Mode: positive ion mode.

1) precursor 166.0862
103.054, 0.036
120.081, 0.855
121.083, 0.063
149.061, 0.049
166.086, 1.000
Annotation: C9H11NO2, seen as [M+H]+; assigned to Phenylalanine, NC(Cc1ccccc1)C(=O)O. Likely class: Carboxylic acids and derivatives. (p = 0.93). tR 0.8 min.
Peaks: 103.054 = C8H7+ (CH5NO2 lost); 120.081 = C8H10N+ phenylalanine immonium; 149.061 = C9H9O2+ (NH3 lost); 166.086 = C9H12NO2+ (precursor)
Possible structures for C9H11NO2 [M+H]+ (probability): Phenylalanine, NC(Cc1ccccc1)C(=O)O: 0.93; something else: 0.07

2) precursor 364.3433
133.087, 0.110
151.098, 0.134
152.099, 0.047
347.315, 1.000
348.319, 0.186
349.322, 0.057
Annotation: C20H46NO4+; most likely C20H42O4 as [M+NH4]+. No structure assigned. Likely class: Organooxygen compounds. (p = 0.97). tR 7.3 min.
Peaks: 151.098 = C6H15O4+; 347.315 = C20H43O4+ (NH3 lost)
Possible structures for C20H42O4 [M+NH4]+ (probability): 2-[2-(2-tetradecoxyethoxy)ethoxy]ethanol, CCCCCCCCCCCCCCOCCOCCOCCO: 0.47; something else: 0.53

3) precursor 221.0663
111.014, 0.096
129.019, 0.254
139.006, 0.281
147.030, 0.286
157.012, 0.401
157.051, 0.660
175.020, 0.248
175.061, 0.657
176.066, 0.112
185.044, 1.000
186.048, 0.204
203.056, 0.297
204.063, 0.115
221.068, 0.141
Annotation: C8H13O7+; most likely C8H12O7 as [M+H]+. No structure assigned. Likely class: Carboxylic acids and derivatives. (p = 0.99). tR 1.5 min.
Peaks: 129.019 = C5H5O4+ (C3H8O3 lost); 147.030 = C5H7O5+ (C3H6O2 lost); 157.012 = C6H5O5+ (C2H8O2 lost); 157.051 = C7H9O4+ (CH2O2 + H2O lost); 175.061 = C7H11O5+ (CH2O2 lost); 185.044 = C8H9O5+ (2 H2O lost); 203.056 = C8H11O6+ (H2O lost); 221.068 = C8H13O7+ (precursor)

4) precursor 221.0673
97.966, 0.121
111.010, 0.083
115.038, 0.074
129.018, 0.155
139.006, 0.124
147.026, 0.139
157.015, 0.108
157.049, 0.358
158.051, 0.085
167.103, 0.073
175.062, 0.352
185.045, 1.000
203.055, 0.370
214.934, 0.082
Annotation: C8H13O7+; most likely C8H12O7 as [M+H]+. No structure assigned. Likely class: Carboxylic acids and derivatives. (p = 0.98). tR 1.3 min.
Peaks: 115.038 = C5H7O3+ (C3H6O4 lost); 129.018 = C5H5O4+ (C3H8O3 lost); 157.049 = C7H9O4+ (CH2O2 + H2O lost); 175.062 = C7H11O5+ (CH2O2 lost); 185.045 = C8H9O5+ (2 H2O lost); 203.055 = C8H11O6+ (H2O lost)

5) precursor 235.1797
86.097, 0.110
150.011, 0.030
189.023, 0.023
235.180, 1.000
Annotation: C14H23N2O+; most likely C14H22N2O as [M+H]+. No structure assigned. (p = 0.92). tR 2.3 min.
Peaks: 86.097 = C5H12N+ (C9H11NO lost); 235.180 = C14H23N2O+ (precursor)

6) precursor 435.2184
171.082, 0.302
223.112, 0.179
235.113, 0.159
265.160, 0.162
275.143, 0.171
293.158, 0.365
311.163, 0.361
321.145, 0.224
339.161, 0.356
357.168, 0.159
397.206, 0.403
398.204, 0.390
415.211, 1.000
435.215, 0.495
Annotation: [M+H]+ of C24H31FO6: Triamcinolone acetonide, CC1(C)OC2CC3C4CCC5=CC(=O)C=CC5(C)C4(F)C(O)CC3(C)C2(C(=O)CO)O1, or an isomer much like it. Likely class: Steroids and steroid derivatives. (p = 0.93). tR 4.3 min.
Peaks: 171.082 = C9H12FO2+; 275.143 = C17H20FO2+ (C7H12O4 lost); 311.163 = C20H23O3+ (C4H9FO3 lost); 415.211 = C24H31O6+ (HF lost); 435.215 = C24H32FO6+ (precursor)
Possible structures for C24H31FO6 [M+H]+ (probability): Triamcinolone acetonide, CC1(C)OC2CC3C4CCC5=CC(=O)C=CC5(C)C4(F)C(O)CC3(C)C2(C(=O)CO)O1: 0.44; CC1(C)OC2CC3C4CCC5=CCC(=O)C6OC(CC3(C)C2(C(=O)CO)O1)C4(F)C56C: 0.05; CC1(C)OC2CC3C4CCC56C=CC(=O)C5C6(C)C4(F)C(O)CC3(C)C2(C(=O)CO)O1: 0.04; CC1(C)OC2CC3C4CC(F)C5=CC(=O)CCC5(C)C4C(=O)CC3(C)C2(C(=O)CO)O1 (in silico): 0.03; something else: 0.44

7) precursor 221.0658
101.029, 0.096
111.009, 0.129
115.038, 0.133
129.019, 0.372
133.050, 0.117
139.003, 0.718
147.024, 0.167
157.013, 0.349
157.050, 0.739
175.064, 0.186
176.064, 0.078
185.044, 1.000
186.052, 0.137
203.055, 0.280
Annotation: C8H13O7+; most likely C8H12O7 as [M+H]+. No structure assigned. Likely class: Carboxylic acids and derivatives. (p = 0.99). tR 1.6 min.
Peaks: 111.009 = C5H3O3+ (C3H10O4 lost); 115.038 = C5H7O3+ (C3H6O4 lost); 129.019 = C5H5O4+ (C3H8O3 lost); 133.050 = C5H9O4+ (C3H4O3 lost); 157.013 = C6H5O5+ (C2H8O2 lost); 157.050 = C7H9O4+ (CH2O2 + H2O lost); 185.044 = C8H9O5+ (2 H2O lost); 186.052 = C8H10O5+•; 203.055 = C8H11O6+ (H2O lost)

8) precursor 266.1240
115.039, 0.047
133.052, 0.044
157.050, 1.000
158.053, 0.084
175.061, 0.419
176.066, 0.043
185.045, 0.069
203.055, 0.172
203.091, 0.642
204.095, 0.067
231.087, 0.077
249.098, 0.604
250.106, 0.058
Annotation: C10H20NO7+; most likely C10H16O7 as [M+NH4]+. No structure assigned. Likely class: Carboxylic acids and derivatives. (p = 0.99). tR 2.9 min.
Peaks: 115.039 = C5H7O3+ (C5H13NO4 lost); 157.050 = C7H9O4+ (C3H11NO3 lost); 175.061 = C7H11O5+ (C3H9NO2 lost); 185.045 = C8H9O5+ (C2H11NO2 lost); 203.055 = C8H11O6+ (C2H9NO lost); 203.091 = C9H15O5+ (CH5NO2 lost); 231.087 = C10H15O6+ (H2O + NH3 lost); 249.098 = C10H17O7+ (NH3 lost)
Possible structures for C10H16O7 [M+NH4]+ (probability): CCOC(=O)CC(O)(CC(=O)OCC)C(=O)O: 0.16; 5-ethoxy-3-ethoxycarbonyl-3-hydroxy-5-oxopentanoic acid, CCOC(=O)CC(O)(CC(=O)O)C(=O)OCC: 0.16; 3-ethoxy-3-ethoxycarbonylpentanedioic acid, CCOC(=O)C(CC(=O)O)(CC(=O)O)OCC: 0.03; something else: 0.65

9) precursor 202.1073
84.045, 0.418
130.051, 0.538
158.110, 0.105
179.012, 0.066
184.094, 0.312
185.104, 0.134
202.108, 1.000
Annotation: Composition C9H16NO4+; not identified further. (p = 0.98). tR 2.0 min.
Peaks: 84.045 = C4H6NO+ (C5H10O3 lost); 130.051 = C5H8NO3+ (C4H8O lost); 202.108 = C9H16NO4+ (precursor)
Possible structures for C9H15NO4 [M+H]+ (probability): CC(C)(CO)N1CC(C(=O)O)CC1=O: 0.05; (3'-hydroxybutan-20-yl)5-oxopyrrolidine-2-carboxylate, CC(O)C(C)OC(=O)C1CCC(=O)N1: 0.04; 1-(1-hydroxybutan-2-yl)-5-oxopyrrolidine-3-carboxylic acid, CCC(CO)N1CC(C(=O)O)CC1=O: 0.04; something else: 0.87

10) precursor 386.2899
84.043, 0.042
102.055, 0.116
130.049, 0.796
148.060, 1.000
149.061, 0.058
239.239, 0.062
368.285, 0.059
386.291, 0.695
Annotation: C21H39NO5, [M+H]+, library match (level 2). SMILES CCCCCCCCCCCCCCCC(=O)NC(CCC(=O)O)C(=O)O Chain isomers are possible. tR 6.5 min.
Peaks: 102.055 = C4H8NO2+; 130.049 = C5H8NO3+; 148.060 = C5H10NO4+; 239.239 = C16H31O+ (C5H9NO4 lost); 386.291 = C21H40NO5+ (precursor)

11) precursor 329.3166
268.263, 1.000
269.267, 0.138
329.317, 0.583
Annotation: C19H41N2O2+; most likely C19H40N2O2 as [M+H]+. No structure assigned. (p = 0.91). tR 5.3 min.
Peaks: 268.263 = C17H34NO+ (C2H7NO lost); 329.317 = C19H41N2O2+ (precursor)
Possible structures for C19H40N2O2 [M+H]+ (probability): N,N-dimethyl-3-(tetradecanoylamino)propan-1-amine oxide, CCCCCCCCCCCCCC(=O)NCCC[N+](C)(C)[O-]: 0.46; something else: 0.54

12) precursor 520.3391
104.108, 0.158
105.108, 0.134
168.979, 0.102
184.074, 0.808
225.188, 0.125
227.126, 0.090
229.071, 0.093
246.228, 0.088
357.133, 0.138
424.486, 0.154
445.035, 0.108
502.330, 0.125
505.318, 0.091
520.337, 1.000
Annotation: [M+H]+ of LPC 18:2, C26H50NO7P (rule-based lipid annotation). The chain is known only by its carbons and double bonds. tR 5.7 min.
Peaks: 104.108 = C5H14NO+; 184.074 = C5H15NO4P+; 502.330 = C26H49NO6P+ (H2O lost); 520.337 = C26H51NO7P+ (precursor)

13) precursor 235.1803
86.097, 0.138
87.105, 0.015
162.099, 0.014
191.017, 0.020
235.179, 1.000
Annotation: C14H23N2O+; most likely C14H22N2O as [M+H]+. No structure assigned. (p = 0.92). tR 8.6 min.
Peaks: 86.097 = C5H12N+ (C9H11NO lost); 235.179 = C14H23N2O+ (precursor)

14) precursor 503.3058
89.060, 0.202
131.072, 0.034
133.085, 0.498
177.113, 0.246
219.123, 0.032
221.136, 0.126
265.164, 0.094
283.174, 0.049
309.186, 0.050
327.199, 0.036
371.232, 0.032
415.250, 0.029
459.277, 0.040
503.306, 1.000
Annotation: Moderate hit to undecaethylene glycol, OCCOCCOCCOCCOCCOCCOCCOCCOCCOCCOCCO; C22H46O12 as [M+H]+. The formula is firmer than the structure. (Organic oxygen compounds / Organooxygen compounds). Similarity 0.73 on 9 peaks. tR 3.0 min.
Peaks: 89.060 = C4H9O2+; 133.085 = C6H13O3+; 177.113 = C8H17O4+; 265.164 = C12H25O6+; 283.174 = C12H27O7+; 503.306 = C22H47O12+ (precursor)

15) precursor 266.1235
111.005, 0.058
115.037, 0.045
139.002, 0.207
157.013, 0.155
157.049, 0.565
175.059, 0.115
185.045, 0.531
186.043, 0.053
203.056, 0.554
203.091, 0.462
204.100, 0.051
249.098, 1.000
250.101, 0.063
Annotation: C10H20NO7+; most likely C10H16O7 as [M+NH4]+. No structure assigned. Likely class: Carboxylic acids and derivatives. (p = 0.99). tR 2.8 min.
Peaks: 157.049 = C7H9O4+ (C3H11NO3 lost); 185.045 = C8H9O5+ (C2H11NO2 lost); 203.056 = C8H11O6+ (C2H9NO lost); 203.091 = C9H15O5+ (CH5NO2 lost); 249.098 = C10H17O7+ (NH3 lost)
Possible structures for C10H16O7 [M+NH4]+ (probability): CCOC(=O)CC(O)(CC(=O)OCC)C(=O)O: 0.16; 5-ethoxy-3-ethoxycarbonyl-3-hydroxy-5-oxopentanoic acid, CCOC(=O)CC(O)(CC(=O)O)C(=O)OCC: 0.16; 3-ethoxy-3-ethoxycarbonylpentanedioic acid, CCOC(=O)C(CC(=O)O)(CC(=O)O)OCC: 0.03; something else: 0.65

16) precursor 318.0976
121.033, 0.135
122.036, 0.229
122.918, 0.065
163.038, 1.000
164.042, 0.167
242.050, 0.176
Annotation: Composition C16H16NO6+; not identified further. (p = 0.97). tR 4.4 min.
Peaks: 122.036 = C7H6O2+•; 163.038 = C9H7O3+ (C7H9NO3 lost)

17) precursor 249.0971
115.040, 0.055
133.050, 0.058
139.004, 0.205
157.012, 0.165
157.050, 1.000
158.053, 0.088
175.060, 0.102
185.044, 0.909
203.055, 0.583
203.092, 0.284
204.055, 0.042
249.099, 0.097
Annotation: C10H17O7+; most likely C10H16O7 as [M+H]+. No structure assigned. Likely class: Carboxylic acids and derivatives. (p = 1.00). tR 2.8 min.
Peaks: 115.040 = C5H7O3+ (C5H10O4 lost); 133.050 = C5H9O4+ (C5H8O3 lost); 157.050 = C7H9O4+ (C3H8O3 lost); 175.060 = C7H11O5+ (C3H6O2 lost); 185.044 = C8H9O5+ (C2H8O2 lost); 203.055 = C8H11O6+ (C2H6O lost); 203.092 = C9H15O5+ (CH2O2 lost); 249.099 = C10H17O7+ (precursor)
Possible structures for C10H16O7 [M+H]+ (probability): CCOC(=O)CC(O)(CC(=O)OCC)C(=O)O: 0.24; 5-ethoxy-3-ethoxycarbonyl-3-hydroxy-5-oxopentanoic acid, CCOC(=O)CC(O)(CC(=O)O)C(=O)OCC: 0.13; 2-ethoxy-2-(2-ethoxy-2-oxoethyl)butanedioic acid, CCOC(=O)CC(CC(=O)O)(OCC)C(=O)O: 0.04; something else: 0.59

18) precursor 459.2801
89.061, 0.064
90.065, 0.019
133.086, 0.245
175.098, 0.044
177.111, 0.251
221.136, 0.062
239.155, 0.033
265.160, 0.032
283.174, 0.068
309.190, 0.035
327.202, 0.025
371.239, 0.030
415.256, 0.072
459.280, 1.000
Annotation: Tentative: decaethylene glycol (C20H42O11, [M+H]+), OCCOCCOCCOCCOCCOCCOCCOCCOCCOCCO, or a close isomer. Class: Organic oxygen compounds / Organooxygen compounds. tR 2.9 min.
Peaks: 89.061 = C4H9O2+; 133.086 = C6H13O3+; 175.098 = C8H15O4+; 177.111 = C8H17O4+; 283.174 = C12H27O7+ (C8H16O4 lost); 309.190 = C14H29O7+ (C6H14O4 lost); 327.202 = C14H31O8+ (C6H12O3 lost); 415.256 = C18H39O10+ (C2H4O lost); 459.280 = C20H43O11+ (precursor)

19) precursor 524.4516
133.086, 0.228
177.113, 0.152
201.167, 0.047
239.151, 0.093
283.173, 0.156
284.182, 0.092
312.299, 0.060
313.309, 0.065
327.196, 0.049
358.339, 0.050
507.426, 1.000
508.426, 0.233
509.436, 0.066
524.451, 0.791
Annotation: C28H62NO7+; most likely C28H58O7 as [M+NH4]+. No structure assigned. Likely class: Organooxygen compounds. (p = 0.95). tR 7.8 min.
Peaks: 507.426 = C28H59O7+ (NH3 lost); 524.451 = C28H62NO7+ (precursor)
Possible structures for C28H58O7 [M+NH4]+ (probability): CCCCCCCCCCCCCCCCOCCOCCOCCOCCOCCOCCO: 0.52; something else: 0.48

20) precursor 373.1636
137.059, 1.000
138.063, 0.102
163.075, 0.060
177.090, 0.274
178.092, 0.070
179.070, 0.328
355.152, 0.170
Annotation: Level 2: Tetrahydrocurcumin | C21H24O6 | [M+H]+ | COc1cc(CCC(=O)CC(=O)CCc2ccc(O)c(OC)c2)ccc1O. Class: Diarylheptanoids. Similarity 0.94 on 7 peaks. tR 4.3 min.
Peaks: 137.059 = C8H9O2+ from *Cc1ccc(O)c(OC)c1; 163.075 = C10H11O2+; 177.090 = C11H13O2+ (C10H12O4 lost); 179.070 = C10H11O3+ from *C(=O)CCc1ccc(O)c(OC)c1; 355.152 = C21H23O5+ (H2O lost)

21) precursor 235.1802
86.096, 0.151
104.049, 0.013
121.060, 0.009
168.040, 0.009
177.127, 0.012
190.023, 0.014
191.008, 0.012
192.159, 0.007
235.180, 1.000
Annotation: C14H23N2O+; most likely C14H22N2O as [M+H]+. No structure assigned. (p = 0.97). tR 9.6 min.
Peaks: 86.096 = C5H12N+ (C9H11NO lost); 104.049 = C7H6N+ (C7H17NO lost); 177.127 = C12H17O+ (C2H6N2 lost); 235.180 = C14H23N2O+ (precursor)

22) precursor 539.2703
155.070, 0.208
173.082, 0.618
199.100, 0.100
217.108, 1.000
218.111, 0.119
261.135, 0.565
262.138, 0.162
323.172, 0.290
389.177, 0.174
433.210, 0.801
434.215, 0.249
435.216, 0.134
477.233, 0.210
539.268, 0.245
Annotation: C24H43O13+; most likely C24H42O13 as [M+H]+. No structure assigned. Likely class: Carboxylic acids and derivatives. (p = 0.92). tR 3.8 min.
Peaks: 155.070 = C8H11O3+; 173.082 = C8H13O4+; 217.108 = C10H17O5+; 261.135 = C12H21O6+; 323.172 = C14H27O8+; 433.210 = C20H33O10+ (C4H10O3 lost); 477.233 = C22H37O11+ (C2H6O2 lost)
Possible structures for C24H42O13 [M+H]+ (probability): O=C(CCCCC(=O)OCCOCCOC(=O)CCCCC(=O)OCCOCCO)OCCOCCO (in silico): 0.13; something else: 0.87

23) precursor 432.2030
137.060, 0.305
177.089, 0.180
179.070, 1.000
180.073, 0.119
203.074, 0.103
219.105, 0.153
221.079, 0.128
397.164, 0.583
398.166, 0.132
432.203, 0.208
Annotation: C23H30NO7+; most likely C23H26O7 as [M+NH4]+. No structure assigned. (p = 0.95). tR 4.8 min.
Peaks: 137.060 = C8H9O2+; 179.070 = C10H11O3+; 203.074 = C15H9N+•; 219.105 = C16H13N+•; 397.164 = C23H25O6+ (H2O + NH3 lost); 432.203 = C23H30NO7+ (precursor)

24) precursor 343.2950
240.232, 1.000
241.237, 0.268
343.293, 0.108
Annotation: Composition C19H39N2O3+; not identified further. Likely class: Carboxylic acids and derivatives. (p = 1.00). tR 4.8 min.
Peaks: 240.232 = C15H30NO+ (C4H9NO2 lost); 343.293 = C19H39N2O3+ (precursor)

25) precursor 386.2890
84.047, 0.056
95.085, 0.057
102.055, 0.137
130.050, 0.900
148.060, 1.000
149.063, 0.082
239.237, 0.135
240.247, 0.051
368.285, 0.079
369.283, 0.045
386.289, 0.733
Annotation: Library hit: OC(=O)CCC(NC(=O)CCCCCCCCCCCCCCC)C(=O)O; C21H39NO5; [M+H]+. Branching and double-bond position are not determined by this spectrum. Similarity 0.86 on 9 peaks. tR 6.5 min.
Peaks: 95.085 = C7H11+; 102.055 = C4H8NO2+; 130.050 = C5H8NO3+; 148.060 = C5H10NO4+; 239.237 = C16H31O+ (C5H9NO4 lost); 386.289 = C21H40NO5+ (precursor)

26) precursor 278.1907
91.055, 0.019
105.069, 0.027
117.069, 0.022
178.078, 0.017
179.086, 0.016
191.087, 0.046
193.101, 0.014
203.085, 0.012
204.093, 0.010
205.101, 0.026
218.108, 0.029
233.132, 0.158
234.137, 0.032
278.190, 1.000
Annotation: Composition C20H24N+; not identified further. Likely class: Dibenzocycloheptenes. (p = 1.00). tR 4.2 min.
Peaks: 91.055 = C7H7+ (C13H17N lost); 105.069 = C8H9+ (C12H15N lost); 117.069 = C9H9+ (C11H15N lost); 178.078 = C14H10+•; 179.086 = C14H11+ (C6H13N lost); 191.087 = C15H11+ (C5H13N lost); 193.101 = C15H13+ (C5H11N lost); 205.101 = C16H13+ (C4H11N lost); 218.108 = C17H14+•; 233.132 = C18H17+ (C2H7N lost); 278.190 = C20H24N+ (precursor)

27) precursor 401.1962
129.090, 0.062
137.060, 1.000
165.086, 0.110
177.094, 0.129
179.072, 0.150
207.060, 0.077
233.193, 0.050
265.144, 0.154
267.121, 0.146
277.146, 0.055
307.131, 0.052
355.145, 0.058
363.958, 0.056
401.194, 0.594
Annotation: Composition C23H29O6+; not identified further. (p = 0.93). tR 5.1 min.
Peaks: 129.090 = C7H13O2+; 137.060 = C8H9O2+; 179.072 = C10H11O3+; 265.144 = C15H21O4+ (C8H8O2 lost); 267.121 = C14H19O5+ (C9H10O lost); 401.194 = C23H29O6+ (precursor)
Possible structures for C23H28O6 [M+H]+ (probability): CCOc1ccc(CCC(=O)CC(=O)CCc2ccc(O)c(OC)c2)cc1OC: 0.16; COc1cc(CCC(=O)C(C)(C)C(=O)CCc2ccc(O)c(OC)c2)ccc1O: 0.03; CCCOc1cc(CC2C(=O)OCC2Cc2ccc(OC)c(OC)c2)ccc1O: 0.03; something else: 0.78

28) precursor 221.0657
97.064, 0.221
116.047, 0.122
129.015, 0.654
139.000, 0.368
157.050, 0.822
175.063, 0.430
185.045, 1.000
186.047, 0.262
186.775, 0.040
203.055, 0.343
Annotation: C8H13O7+; most likely C8H12O7 as [M+H]+. No structure assigned. Likely class: Carboxylic acids and derivatives. (p = 0.97). tR 0.9 min.
Peaks: 97.064 = C6H9O+ (C2H4O6 lost); 157.050 = C7H9O4+ (CH2O2 + H2O lost); 185.045 = C8H9O5+ (2 H2O lost); 203.055 = C8H11O6+ (H2O lost)

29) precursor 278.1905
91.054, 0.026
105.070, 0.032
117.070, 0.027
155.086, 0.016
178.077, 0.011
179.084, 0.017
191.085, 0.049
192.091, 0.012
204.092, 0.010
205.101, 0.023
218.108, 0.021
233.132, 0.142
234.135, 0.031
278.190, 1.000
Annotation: Composition C20H24N+; not identified further. Likely class: Dibenzocycloheptenes. (p = 1.00). tR 4.2 min.
Peaks: 91.054 = C7H7+ (C13H17N lost); 105.070 = C8H9+ (C12H15N lost); 117.070 = C9H9+ (C11H15N lost); 155.086 = C12H11+ (C8H13N lost); 191.085 = C15H11+ (C5H13N lost); 205.101 = C16H13+ (C4H11N lost); 218.108 = C17H14+•; 233.132 = C18H17+ (C2H7N lost); 278.190 = C20H24N+ (precursor)

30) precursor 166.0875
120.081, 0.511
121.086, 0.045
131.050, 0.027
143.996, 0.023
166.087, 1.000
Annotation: C9H11NO2, seen as [M+H]+; assigned to Phenylalanine, NC(Cc1ccccc1)C(=O)O. Likely class: Carboxylic acids and derivatives. (p = 0.92). tR 0.9 min.
Peaks: 120.081 = C8H10N+ phenylalanine immonium; 131.050 = C9H7O+ (H2O + NH3 lost); 166.087 = C9H12NO2+ (precursor)
Possible structures for C9H11NO2 [M+H]+ (probability): Phenylalanine, NC(Cc1ccccc1)C(=O)O: 0.92; something else: 0.08

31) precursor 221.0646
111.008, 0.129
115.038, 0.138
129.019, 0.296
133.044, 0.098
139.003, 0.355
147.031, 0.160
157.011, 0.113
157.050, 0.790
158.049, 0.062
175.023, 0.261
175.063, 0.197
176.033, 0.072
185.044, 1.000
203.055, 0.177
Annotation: Composition C8H13O7+; not identified further. Likely class: Carboxylic acids and derivatives. (p = 1.00). tR 1.5 min.
Peaks: 111.008 = C5H3O3+ (C3H10O4 lost); 115.038 = C5H7O3+ (C3H6O4 lost); 129.019 = C5H5O4+ (C3H8O3 lost); 157.050 = C7H9O4+ (CH2O2 + H2O lost); 175.023 = C6H7O6+ (C2H6O lost); 185.044 = C8H9O5+ (2 H2O lost); 203.055 = C8H11O6+ (H2O lost)

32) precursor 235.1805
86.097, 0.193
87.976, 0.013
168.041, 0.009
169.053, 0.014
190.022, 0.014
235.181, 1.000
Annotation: C14H23N2O+; most likely C14H22N2O as [M+H]+. No structure assigned. (p = 0.98). tR 9.8 min.
Peaks: 86.097 = C5H12N+ (C9H11NO lost); 235.181 = C14H23N2O+ (precursor)

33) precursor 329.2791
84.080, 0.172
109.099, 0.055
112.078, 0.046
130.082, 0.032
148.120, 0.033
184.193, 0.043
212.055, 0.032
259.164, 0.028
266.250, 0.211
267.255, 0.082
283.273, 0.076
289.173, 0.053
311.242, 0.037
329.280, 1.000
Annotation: Composition C18H37N2O3+; not identified further. Likely class: Carboxylic acids and derivatives. (p = 0.97). tR 4.7 min.
Peaks: 84.080 = C5H10N+; 266.250 = C17H32NO+ (CH5NO2 lost); 283.273 = C17H35N2O+ (CH2O2 lost); 329.280 = C18H37N2O3+ (precursor)
Possible structures for C18H36N2O3 [M+H]+ (probability): Lauroyl Lysine, CCCCCCCCCCCC(=O)NCCCCC(N)C(=O)O: 0.16; Lys-C12:0, CCCCCCCCCCCC(=O)NC(CCCCN)C(=O)O: 0.10; something else: 0.74

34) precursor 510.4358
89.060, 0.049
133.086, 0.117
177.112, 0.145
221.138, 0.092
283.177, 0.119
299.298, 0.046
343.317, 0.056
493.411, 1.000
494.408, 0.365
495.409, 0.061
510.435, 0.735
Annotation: Composition C27H60NO7+; not identified further. Likely class: Organooxygen compounds. (p = 0.99). tR 7.5 min.
Peaks: 283.177 = C12H27O7+; 493.411 = C27H57O7+ (NH3 lost); 494.408 = C26H56NO7+ (CH4 lost); 510.435 = C27H60NO7+ (precursor)

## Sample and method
Species: Homo sapiens
Acquired on: maXis
Preparation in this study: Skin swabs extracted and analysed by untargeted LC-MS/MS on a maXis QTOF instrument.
Clinical group: psoriasis
Material: skin swab
Title: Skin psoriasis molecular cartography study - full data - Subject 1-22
